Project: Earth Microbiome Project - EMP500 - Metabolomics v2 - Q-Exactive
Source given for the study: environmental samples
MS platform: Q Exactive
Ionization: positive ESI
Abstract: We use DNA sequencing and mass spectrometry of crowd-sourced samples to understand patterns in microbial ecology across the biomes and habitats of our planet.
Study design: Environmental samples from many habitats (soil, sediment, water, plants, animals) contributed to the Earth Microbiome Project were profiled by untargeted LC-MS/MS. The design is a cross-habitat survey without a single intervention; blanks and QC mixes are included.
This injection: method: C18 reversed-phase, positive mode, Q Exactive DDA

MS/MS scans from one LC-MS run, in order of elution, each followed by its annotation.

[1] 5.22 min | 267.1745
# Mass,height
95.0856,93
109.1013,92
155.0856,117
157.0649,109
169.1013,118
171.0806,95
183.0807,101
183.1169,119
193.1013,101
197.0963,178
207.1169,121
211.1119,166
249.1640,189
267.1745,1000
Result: Ion formula C19H23O+; adduct and structure open.
Peaks: 267.1745 C19H23O+ precursor; 249.1640 C19H21+ (loss of H2O); 211.1119 C15H15O+ (loss of C4H8); 207.1169 C16H15+ (loss of C3H8O); 197.0963 C14H13O+ (loss of C5H10); 193.1013 C15H13+ (loss of C4H10O); 183.1169 C14H15+ (loss of C5H8O); 183.0807 C13H11O+ (loss of C6H12); 171.0806 C12H11O+ (loss of C7H12); 169.1013 C13H13+ (loss of C6H10O); 157.0649 C11H9O+; 155.0856 C12H11+; 109.1013 C8H13+; 95.0856 C7H11+

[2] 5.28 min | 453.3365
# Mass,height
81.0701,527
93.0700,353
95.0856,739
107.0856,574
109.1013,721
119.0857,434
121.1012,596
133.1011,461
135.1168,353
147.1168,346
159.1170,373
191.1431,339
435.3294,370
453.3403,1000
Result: No annotation.

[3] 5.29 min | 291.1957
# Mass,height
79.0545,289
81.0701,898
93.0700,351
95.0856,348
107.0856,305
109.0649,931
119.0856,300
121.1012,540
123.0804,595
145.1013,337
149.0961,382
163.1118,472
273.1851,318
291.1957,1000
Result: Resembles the [M+H-H2O]+ spectrum of FA 18:3;O2 (m/z 293.2111); the precursor differs by -H2. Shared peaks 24, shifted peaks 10. Ion formula C18H27O3+. The link is tentative.
Peaks: 291.1957 C18H27O3+ precursor; 273.1851 C18H25O2+ (loss of H2O); 163.1118 C11H15O+; 149.0961 C10H13O+; 123.0804 C8H11O+; 119.0856 C9H11+; 109.0649 C7H9O+; 107.0856 C8H11+; 95.0856 C7H11+; 93.0700 C7H9+; 81.0701 C6H9+; 79.0545 C6H7+

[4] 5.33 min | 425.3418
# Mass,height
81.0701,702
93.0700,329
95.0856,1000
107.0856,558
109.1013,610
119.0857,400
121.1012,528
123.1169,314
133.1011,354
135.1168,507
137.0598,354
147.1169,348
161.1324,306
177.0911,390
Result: Ion formula C29H45O2+; adduct and structure open. Class: Prenol lipids.
Peaks: 177.0911 C11H13O2+; 161.1324 C12H17+; 147.1169 C11H15+; 137.0598 C8H9O2+; 123.1169 C9H15+; 119.0857 C9H11+; 109.1013 C8H13+; 107.0856 C8H11+; 95.0856 C7H11+; 93.0700 C7H9+; 81.0701 C6H9+

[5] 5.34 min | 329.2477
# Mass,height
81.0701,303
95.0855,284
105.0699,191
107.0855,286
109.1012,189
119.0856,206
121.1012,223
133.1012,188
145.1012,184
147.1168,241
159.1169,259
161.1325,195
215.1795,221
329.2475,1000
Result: Ion formula C22H33O2+; adduct and structure open.
Peaks: 329.2475 C22H33O2+ precursor; 215.1795 C16H23+; 161.1325 C12H17+; 147.1168 C11H15+; 119.0856 C9H11+; 109.1012 C8H13+; 107.0855 C8H11+; 105.0699 C8H9+; 95.0855 C7H11+; 81.0701 C6H9+

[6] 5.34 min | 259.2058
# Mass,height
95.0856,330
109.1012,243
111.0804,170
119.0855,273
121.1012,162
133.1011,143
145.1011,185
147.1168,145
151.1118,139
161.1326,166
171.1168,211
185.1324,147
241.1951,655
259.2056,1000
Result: Ion formula C18H27O+; adduct and structure open.
Peaks: 259.2056 C18H27O+ precursor; 241.1951 C18H25+ (loss of H2O); 185.1324 C14H17+ (loss of C4H10O); 171.1168 C13H15+ (loss of C5H12O); 161.1326 C12H17+ (loss of C6H10O); 151.1118 C10H15O+; 147.1168 C11H15+; 119.0855 C9H11+; 111.0804 C7H11O+; 109.1012 C8H13+; 95.0856 C7H11+

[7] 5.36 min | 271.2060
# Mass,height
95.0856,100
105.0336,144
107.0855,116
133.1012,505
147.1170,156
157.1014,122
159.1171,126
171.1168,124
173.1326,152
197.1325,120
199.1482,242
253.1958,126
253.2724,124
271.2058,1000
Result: Ion formula C19H27O+; adduct and structure open.
Peaks: 271.2058 C19H27O+ precursor; 253.1958 C19H25+ (loss of H2O); 199.1482 C15H19+ (loss of C4H8O); 197.1325 C15H17+ (loss of C4H10O); 173.1326 C13H17+ (loss of C6H10O); 171.1168 C13H15+; 157.1014 C12H13+; 147.1170 C11H15+; 107.0855 C8H11+; 105.0336 C7H5O+; 95.0856 C7H11+

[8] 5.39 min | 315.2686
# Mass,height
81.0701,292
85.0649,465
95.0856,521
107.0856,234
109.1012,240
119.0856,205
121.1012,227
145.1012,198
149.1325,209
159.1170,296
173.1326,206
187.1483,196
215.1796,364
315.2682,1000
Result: Ion formula C22H35O+; adduct and structure open. Class: Steroids and steroid derivatives.
Peaks: 315.2682 C22H35O+ precursor; 215.1796 C16H23+; 187.1483 C14H19+; 173.1326 C13H17+; 149.1325 C11H17+; 119.0856 C9H11+; 109.1012 C8H13+; 107.0856 C8H11+; 95.0856 C7H11+; 85.0649 C5H9O+; 81.0701 C6H9+

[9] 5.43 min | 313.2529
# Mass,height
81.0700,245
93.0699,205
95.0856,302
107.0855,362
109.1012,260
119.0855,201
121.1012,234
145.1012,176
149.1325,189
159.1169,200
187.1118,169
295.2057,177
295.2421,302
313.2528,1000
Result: Ion formula C22H33O+; adduct and structure open. Class: Steroids and steroid derivatives.
Peaks: 313.2528 C22H33O+ precursor; 295.2421 C22H31+ (loss of H2O); 187.1118 C13H15O+; 149.1325 C11H17+; 119.0855 C9H11+; 109.1012 C8H13+; 107.0855 C8H11+; 95.0856 C7H11+; 93.0699 C7H9+; 81.0700 C6H9+

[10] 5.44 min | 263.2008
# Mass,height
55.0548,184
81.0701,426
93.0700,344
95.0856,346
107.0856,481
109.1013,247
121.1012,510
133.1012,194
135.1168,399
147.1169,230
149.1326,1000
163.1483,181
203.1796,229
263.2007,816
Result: Ion formula C17H27O2+; adduct and structure open.
Peaks: 263.2007 C17H27O2+ precursor; 203.1796 C15H23+ (loss of C2H4O2); 163.1483 C12H19+; 149.1326 C11H17+; 147.1169 C11H15+; 109.1013 C8H13+; 107.0856 C8H11+; 95.0856 C7H11+; 93.0700 C7H9+; 81.0701 C6H9+; 55.0548 C4H7+

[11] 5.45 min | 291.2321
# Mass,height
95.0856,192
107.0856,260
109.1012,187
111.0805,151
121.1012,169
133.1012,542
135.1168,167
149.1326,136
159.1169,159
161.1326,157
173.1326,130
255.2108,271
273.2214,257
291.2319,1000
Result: Ion C19H31O2+, likely [M+H]+ of C19H30O2; structure open.
Peaks: 291.2319 C19H31O2+ precursor; 273.2214 C19H29O+ (loss of H2O); 255.2108 C19H27+ (loss of 2 H2O); 173.1326 C13H17+; 161.1326 C12H17+; 149.1326 C11H17+; 111.0805 C7H11O+; 109.1012 C8H13+; 107.0856 C8H11+; 95.0856 C7H11+

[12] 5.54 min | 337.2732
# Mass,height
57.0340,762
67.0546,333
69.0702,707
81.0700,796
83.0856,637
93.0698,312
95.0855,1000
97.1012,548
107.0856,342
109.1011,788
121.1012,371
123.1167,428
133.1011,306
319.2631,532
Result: Ion formula C21H37O3+; adduct and structure open.
Peaks: 319.2631 C21H35O2+ (loss of H2O); 123.1167 C9H15+; 109.1011 C8H13+; 107.0856 C8H11+; 97.1012 C7H13+; 95.0855 C7H11+; 93.0698 C7H9+; 83.0856 C6H11+; 81.0700 C6H9+; 69.0702 C5H9+; 67.0546 C5H7+; 57.0340 C3H5O+

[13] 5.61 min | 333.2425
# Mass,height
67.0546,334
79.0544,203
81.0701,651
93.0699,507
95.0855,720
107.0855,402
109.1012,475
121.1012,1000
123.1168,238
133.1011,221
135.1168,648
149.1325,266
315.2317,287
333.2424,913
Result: Ion formula C21H33O3+; adduct and structure open.
Peaks: 333.2424 C21H33O3+ precursor; 315.2317 C21H31O2+ (loss of H2O); 149.1325 C11H17+; 123.1168 C9H15+; 109.1012 C8H13+; 107.0855 C8H11+; 95.0855 C7H11+; 93.0699 C7H9+; 81.0701 C6H9+; 79.0544 C6H7+; 67.0546 C5H7+

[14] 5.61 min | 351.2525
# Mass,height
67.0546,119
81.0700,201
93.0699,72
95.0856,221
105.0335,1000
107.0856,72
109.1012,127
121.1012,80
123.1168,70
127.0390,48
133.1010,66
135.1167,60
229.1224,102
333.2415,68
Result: Ion formula C21H35O4+; adduct and structure open.
Peaks: 333.2415 C21H33O3+ (loss of H2O); 127.0390 C6H7O3+; 123.1168 C9H15+; 109.1012 C8H13+; 107.0856 C8H11+; 105.0335 C7H5O+; 95.0856 C7H11+; 93.0699 C7H9+; 81.0700 C6H9+; 67.0546 C5H7+

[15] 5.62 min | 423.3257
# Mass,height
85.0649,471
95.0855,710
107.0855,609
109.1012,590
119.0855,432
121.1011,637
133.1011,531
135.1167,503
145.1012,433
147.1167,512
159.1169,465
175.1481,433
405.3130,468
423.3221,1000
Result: Not annotated.

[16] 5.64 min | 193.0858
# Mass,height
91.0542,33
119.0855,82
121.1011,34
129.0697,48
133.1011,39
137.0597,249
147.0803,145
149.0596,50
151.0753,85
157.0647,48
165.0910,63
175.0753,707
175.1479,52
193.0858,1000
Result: Ion formula C11H13O3+; adduct and structure open.
Peaks: 193.0858 C11H13O3+ precursor; 175.0753 C11H11O2+ (loss of H2O); 165.0910 C10H13O2+ (loss of CO); 157.0647 C11H9O+ (loss of 2 H2O); 151.0753 C9H11O2+ (loss of C2H2O); 149.0596 C9H9O2+ (loss of C2H4O); 147.0803 C10H11O+ (loss of CH2O2); 137.0597 C8H9O2+ (loss of C3H4O); 129.0697 C10H9+ (loss of CH2O2 + H2O); 119.0855 C9H11+ (loss of C2H2O3); 91.0542 C7H7+

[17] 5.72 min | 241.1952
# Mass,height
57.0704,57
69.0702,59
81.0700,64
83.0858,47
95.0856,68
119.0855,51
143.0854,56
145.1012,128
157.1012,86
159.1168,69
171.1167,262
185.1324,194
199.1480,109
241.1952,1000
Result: Ion formula C18H25+; adduct and structure open.
Peaks: 241.1952 C18H25+ precursor; 199.1480 C15H19+ (loss of C3H6); 185.1324 C14H17+ (loss of C4H8); 171.1167 C13H15+ (loss of C5H10); 157.1012 C12H13+ (loss of C6H12); 143.0854 C11H11+ (loss of C7H14); 119.0855 C9H11+; 95.0856 C7H11+; 83.0858 C6H11+; 81.0700 C6H9+; 69.0702 C5H9+; 57.0704 C4H9+

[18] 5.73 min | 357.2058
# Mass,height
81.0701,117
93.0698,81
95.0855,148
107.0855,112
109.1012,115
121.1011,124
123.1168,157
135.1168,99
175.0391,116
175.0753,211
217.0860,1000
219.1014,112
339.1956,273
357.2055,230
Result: Ion formula C22H29O4+; adduct and structure open.
Peaks: 357.2055 C22H29O4+ precursor; 339.1956 C22H27O3+ (loss of H2O); 219.1014 C13H15O3+; 217.0860 C13H13O3+; 175.0753 C11H11O2+; 175.0391 C10H7O3+; 123.1168 C9H15+; 109.1012 C8H13+; 107.0855 C8H11+; 95.0855 C7H11+; 93.0698 C7H9+; 81.0701 C6H9+

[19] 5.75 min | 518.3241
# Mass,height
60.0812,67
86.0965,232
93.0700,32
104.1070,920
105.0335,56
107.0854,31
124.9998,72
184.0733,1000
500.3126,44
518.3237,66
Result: [M+H]+ of LPC 18:3, C26H48NO7P (rule-based lipid annotation).
Peaks: 518.3237 C26H49NO7P+ precursor; 500.3126 C26H47NO6P+ (loss of H2O); 184.0733 C5H15NO4P+; 124.9998 C2H6O4P+; 105.0335 C7H5O+; 104.1070 C5H14NO+; 86.0965 C5H12N+; 60.0812 C3H10N+

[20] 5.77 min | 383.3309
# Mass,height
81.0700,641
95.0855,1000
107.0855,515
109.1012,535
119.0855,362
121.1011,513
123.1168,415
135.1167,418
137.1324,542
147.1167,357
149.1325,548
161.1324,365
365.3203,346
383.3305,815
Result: Ion formula C27H43O+; adduct and structure open.
Peaks: 383.3305 C27H43O+ precursor; 365.3203 C27H41+ (loss of H2O); 161.1324 C12H17+; 149.1325 C11H17+; 147.1167 C11H15+; 137.1324 C10H17+; 123.1168 C9H15+; 119.0855 C9H11+; 109.1012 C8H13+; 107.0855 C8H11+; 95.0855 C7H11+; 81.0700 C6H9+

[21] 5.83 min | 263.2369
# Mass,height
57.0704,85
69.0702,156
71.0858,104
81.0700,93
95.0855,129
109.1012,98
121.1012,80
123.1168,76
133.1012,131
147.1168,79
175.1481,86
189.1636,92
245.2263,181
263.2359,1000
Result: Ion formula C18H31O+; adduct and structure open. Class: Fatty Acyls.
Peaks: 263.2359 C18H31O+ precursor; 245.2263 C18H29+ (loss of H2O); 189.1636 C14H21+ (loss of C4H10O); 175.1481 C13H19+ (loss of C5H12O); 147.1168 C11H15+; 123.1168 C9H15+; 109.1012 C8H13+; 95.0855 C7H11+; 81.0700 C6H9+; 71.0858 C5H11+; 69.0702 C5H9+; 57.0704 C4H9+

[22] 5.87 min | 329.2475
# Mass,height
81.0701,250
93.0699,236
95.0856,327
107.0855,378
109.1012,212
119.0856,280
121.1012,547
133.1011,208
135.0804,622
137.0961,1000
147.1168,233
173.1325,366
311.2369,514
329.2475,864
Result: Ion formula C22H33O2+; adduct and structure open.
Candidates for C22H32O2 [M+H]+, with the chance of each: 0.05 CC(=O)C1=C(C)CC2C3CCC4CC(O)CCC4(C)C3=CCC12C; 0.05 CC(=O)C1=CCC2C3CC(C)=C4CC(O)CCC4(C)C3CCC12C; 0.90 other
Peaks: 329.2475 C22H33O2+ precursor; 311.2369 C22H31O+ (loss of H2O); 173.1325 C13H17+; 147.1168 C11H15+; 137.0961 C9H13O+; 135.0804 C9H11O+; 119.0856 C9H11+; 109.1012 C8H13+; 107.0855 C8H11+; 95.0856 C7H11+; 93.0699 C7H9+; 81.0701 C6H9+

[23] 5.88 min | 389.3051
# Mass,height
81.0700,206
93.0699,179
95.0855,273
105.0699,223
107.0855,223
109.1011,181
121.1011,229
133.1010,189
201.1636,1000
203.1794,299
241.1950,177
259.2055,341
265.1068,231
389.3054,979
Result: Ion formula C25H41O3+; adduct and structure open.
Peaks: 389.3054 C25H41O3+ precursor; 259.2055 C18H27O+; 241.1950 C18H25+; 203.1794 C15H23+; 201.1636 C15H21+; 109.1011 C8H13+; 107.0855 C8H11+; 105.0699 C8H9+; 95.0855 C7H11+; 93.0699 C7H9+; 81.0700 C6H9+

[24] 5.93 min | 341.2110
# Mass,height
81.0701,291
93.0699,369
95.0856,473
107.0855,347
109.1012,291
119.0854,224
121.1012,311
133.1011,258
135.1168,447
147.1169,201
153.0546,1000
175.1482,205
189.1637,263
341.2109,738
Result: Ion formula C22H29O3+; adduct and structure open.
Peaks: 341.2109 C22H29O3+ precursor; 189.1637 C14H21+; 175.1482 C13H19+; 153.0546 C8H9O3+; 147.1169 C11H15+; 119.0854 C9H11+; 109.1012 C8H13+; 107.0855 C8H11+; 95.0856 C7H11+; 93.0699 C7H9+; 81.0701 C6H9+

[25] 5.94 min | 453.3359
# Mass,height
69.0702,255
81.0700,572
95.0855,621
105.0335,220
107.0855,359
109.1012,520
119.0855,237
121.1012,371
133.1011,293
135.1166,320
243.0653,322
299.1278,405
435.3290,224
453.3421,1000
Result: No annotation.

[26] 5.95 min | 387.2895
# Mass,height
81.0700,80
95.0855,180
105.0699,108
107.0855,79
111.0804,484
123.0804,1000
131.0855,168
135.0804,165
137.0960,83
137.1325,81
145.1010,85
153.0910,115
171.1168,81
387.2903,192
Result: Ion C25H39O3+, likely [M+H]+ of C25H38O3; structure open.
Peaks: 387.2903 C25H39O3+ precursor; 171.1168 C13H15+; 153.0910 C9H13O2+; 137.1325 C10H17+; 137.0960 C9H13O+; 135.0804 C9H11O+; 131.0855 C10H11+; 123.0804 C8H11O+; 111.0804 C7H11O+; 107.0855 C8H11+; 105.0699 C8H9+; 95.0855 C7H11+; 81.0700 C6H9+

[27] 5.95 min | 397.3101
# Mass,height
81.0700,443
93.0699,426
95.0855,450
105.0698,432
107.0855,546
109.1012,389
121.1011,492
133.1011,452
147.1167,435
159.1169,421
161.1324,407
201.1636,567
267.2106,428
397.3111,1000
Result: Ion formula C27H41O2+; adduct and structure open.
Peaks: 397.3111 C27H41O2+ precursor; 267.2106 C20H27+; 201.1636 C15H21+; 161.1324 C12H17+; 147.1167 C11H15+; 109.1012 C8H13+; 107.0855 C8H11+; 105.0698 C8H9+; 95.0855 C7H11+; 93.0699 C7H9+; 81.0700 C6H9+

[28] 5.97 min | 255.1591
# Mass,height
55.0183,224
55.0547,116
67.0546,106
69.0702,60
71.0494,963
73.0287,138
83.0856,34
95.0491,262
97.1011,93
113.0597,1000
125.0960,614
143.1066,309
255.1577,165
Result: Ion formula C14H23O4+; adduct and structure open.
Peaks: 255.1577 C14H23O4+ precursor; 143.1066 C8H15O2+; 125.0960 C8H13O+; 113.0597 C6H9O2+; 97.1011 C7H13+; 95.0491 C6H7O+; 73.0287 C3H5O2+; 71.0494 C4H7O+; 69.0702 C5H9+; 67.0546 C5H7+; 55.0547 C4H7+; 55.0183 C3H3O+

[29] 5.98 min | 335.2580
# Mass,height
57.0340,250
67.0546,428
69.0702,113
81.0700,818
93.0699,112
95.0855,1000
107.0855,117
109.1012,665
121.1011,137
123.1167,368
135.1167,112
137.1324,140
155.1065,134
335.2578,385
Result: Ion formula C21H35O3+; adduct and structure open.
Peaks: 335.2578 C21H35O3+ precursor; 155.1065 C9H15O2+; 137.1324 C10H17+; 123.1167 C9H15+; 109.1012 C8H13+; 107.0855 C8H11+; 95.0855 C7H11+; 93.0699 C7H9+; 81.0700 C6H9+; 69.0702 C5H9+; 67.0546 C5H7+; 57.0340 C3H5O+

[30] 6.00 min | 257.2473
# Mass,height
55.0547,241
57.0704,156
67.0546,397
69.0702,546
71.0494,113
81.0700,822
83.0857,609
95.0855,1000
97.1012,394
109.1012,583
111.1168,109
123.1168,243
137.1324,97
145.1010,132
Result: Ion formula C16H33O2+; adduct and structure open.
Candidates for C16H32O2 [M+H]+, with the chance of each: 0.09 16-hydroxyhexadecan-2-one, CC(=O)CCCCCCCCCCCCCCO; 0.08 OCCCCCCC=CCCCCCCCCO (in silico); 0.83 other
Peaks: 137.1324 C10H17+; 123.1168 C9H15+; 111.1168 C8H15+; 109.1012 C8H13+; 97.1012 C7H13+; 95.0855 C7H11+; 83.0857 C6H11+; 81.0700 C6H9+; 71.0494 C4H7O+; 69.0702 C5H9+; 67.0546 C5H7+; 57.0704 C4H9+; 55.0547 C4H7+

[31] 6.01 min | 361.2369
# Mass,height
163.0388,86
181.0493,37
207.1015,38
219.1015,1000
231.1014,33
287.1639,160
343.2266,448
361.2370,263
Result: Ion C22H33O4+, likely [M+H]+ of C22H32O4; structure open.
Candidates for C22H32O4 [M+H]+, with the chance of each: 0.26 Cannabigerolic acid, CCCCCc1cc(O)c(CC=C(C)CCC=C(C)C)c(O)c1C(=O)O; 0.04 CCCCCc1cc2c(c(O)c1C(=O)O)CC=C(C)CCCC(C)(C)O2; 0.70 other
Peaks: 361.2370 C22H33O4+ precursor; 343.2266 C22H31O3+ (loss of H2O); 287.1639 C18H23O3+ (loss of C4H10O); 219.1015 C13H15O3+; 163.0388 C9H7O3+

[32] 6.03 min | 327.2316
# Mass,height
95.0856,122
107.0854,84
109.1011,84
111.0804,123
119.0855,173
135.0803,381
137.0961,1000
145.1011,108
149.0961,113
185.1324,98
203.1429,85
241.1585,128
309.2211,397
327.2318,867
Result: Ion formula C22H31O2+; adduct and structure open.
Peaks: 327.2318 C22H31O2+ precursor; 309.2211 C22H29O+ (loss of H2O); 241.1585 C17H21O+ (loss of C5H10O); 203.1429 C14H19O+; 185.1324 C14H17+; 149.0961 C10H13O+; 137.0961 C9H13O+; 135.0803 C9H11O+; 119.0855 C9H11+; 111.0804 C7H11O+; 109.1011 C8H13+; 107.0854 C8H11+; 95.0856 C7H11+

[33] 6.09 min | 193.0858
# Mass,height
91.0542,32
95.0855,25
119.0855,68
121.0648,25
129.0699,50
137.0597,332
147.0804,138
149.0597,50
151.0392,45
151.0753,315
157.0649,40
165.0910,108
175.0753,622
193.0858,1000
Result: Ion formula C11H13O3+; adduct and structure open.
Peaks: 193.0858 C11H13O3+ precursor; 175.0753 C11H11O2+ (loss of H2O); 165.0910 C10H13O2+ (loss of CO); 157.0649 C11H9O+ (loss of 2 H2O); 151.0753 C9H11O2+ (loss of C2H2O); 151.0392 C8H7O3+ (loss of C3H6); 149.0597 C9H9O2+ (loss of C2H4O); 147.0804 C10H11O+ (loss of CH2O2); 137.0597 C8H9O2+ (loss of C3H4O); 129.0699 C10H9+ (loss of CH2O2 + H2O); 121.0648 C8H9O+ (loss of C3H4O2); 119.0855 C9H11+ (loss of C2H2O3); 95.0855 C7H11+ (loss of C4H2O3); 91.0542 C7H7+
